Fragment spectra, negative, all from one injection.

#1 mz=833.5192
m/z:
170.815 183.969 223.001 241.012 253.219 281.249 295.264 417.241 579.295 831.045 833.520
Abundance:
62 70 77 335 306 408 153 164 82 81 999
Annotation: Likely formula C43H79O13P ([M-H]-, ion C43H78O13P-). Class: Glycerophospholipids. Estimated probability 0.95. RT = 7.1 min CE 25.
Peak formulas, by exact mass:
- 833.520 precursor
- 579.295 C27H48O11P-
- 417.241 C21H38O6P-
- 295.264 C19H35O2-
- 281.249 C18H33O2-
- 241.012 C6H10O8P-
- 223.001 C6H8O7P-

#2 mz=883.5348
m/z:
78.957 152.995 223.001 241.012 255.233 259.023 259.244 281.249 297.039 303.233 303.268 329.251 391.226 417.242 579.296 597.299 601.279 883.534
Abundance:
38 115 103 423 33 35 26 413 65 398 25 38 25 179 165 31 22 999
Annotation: phosphatidylinositol; PI 18:1_20:4; C47H81O13P; [M-H]-. RT = 7.2 min CE 25.
Peak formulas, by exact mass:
- 883.534 precursor
- 601.279 C29H46O11P-
- 417.242 C21H38O6P-
- 391.226 C19H36O6P-
- 303.268 C21H35O-
- 303.233 C20H31O2-
- 297.039 C9H14O9P-
- 281.249 C18H33O2-
- 259.244 C19H31-
- 259.023 C6H12O9P-
- 255.233 C16H31O2-
- 241.012 C6H10O8P-
- 223.001 C6H8O7P-
- 152.995 C3H6O5P-

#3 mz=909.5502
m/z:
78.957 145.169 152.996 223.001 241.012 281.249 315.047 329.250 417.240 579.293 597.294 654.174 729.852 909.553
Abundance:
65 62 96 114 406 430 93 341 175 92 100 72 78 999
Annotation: Level 3: PI 18:1_22:5 | C49H83O13P | [M-H]-. RT = 7.3 min CE 25.
Peak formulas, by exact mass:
- 909.553 precursor
- 579.293 C27H48O11P-
- 417.240 C21H38O6P-
- 281.249 C18H33O2-
- 241.012 C6H10O8P-
- 223.001 C6H8O7P-
- 152.996 C3H6O5P-

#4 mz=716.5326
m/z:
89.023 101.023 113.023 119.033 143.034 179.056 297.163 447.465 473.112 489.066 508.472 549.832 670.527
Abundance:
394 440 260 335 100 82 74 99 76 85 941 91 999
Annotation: The ion is C39H74NO10-. Class: Sphingolipids. Estimated probability 0.99. RT = 7.3 min CE 25.
Peak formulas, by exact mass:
- 670.527 C38H72NO8-
- 508.472 C32H62NO3-
- 179.056 C6H11O6-

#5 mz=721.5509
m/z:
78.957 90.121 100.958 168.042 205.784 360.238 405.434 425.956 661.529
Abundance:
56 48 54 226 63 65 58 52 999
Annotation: Level 3: SM 32:0;O2 | C37H77N2O6P | [M+HCOO]-. Only the total of carbons and double bonds is known. RT = 7.3 min CE 25.
Peak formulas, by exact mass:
- 661.529 C36H74N2O6P-
- 168.042 C4H11NO4P-

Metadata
Source: Homo sapiens
Instrument: Thermo Q Exactive Orbitrap
This injection: blank or medium control
Study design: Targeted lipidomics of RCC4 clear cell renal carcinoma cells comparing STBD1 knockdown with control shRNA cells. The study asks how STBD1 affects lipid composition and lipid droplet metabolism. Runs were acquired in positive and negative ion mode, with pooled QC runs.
Sample: method: negative ion mode; medium: DMEM with 10% fetal bovine serum; extract: methanol-chloroform lipid extraction; genotype: control shRNA (shNC); material: renal cancer cells; strain: RCC4
Dataset: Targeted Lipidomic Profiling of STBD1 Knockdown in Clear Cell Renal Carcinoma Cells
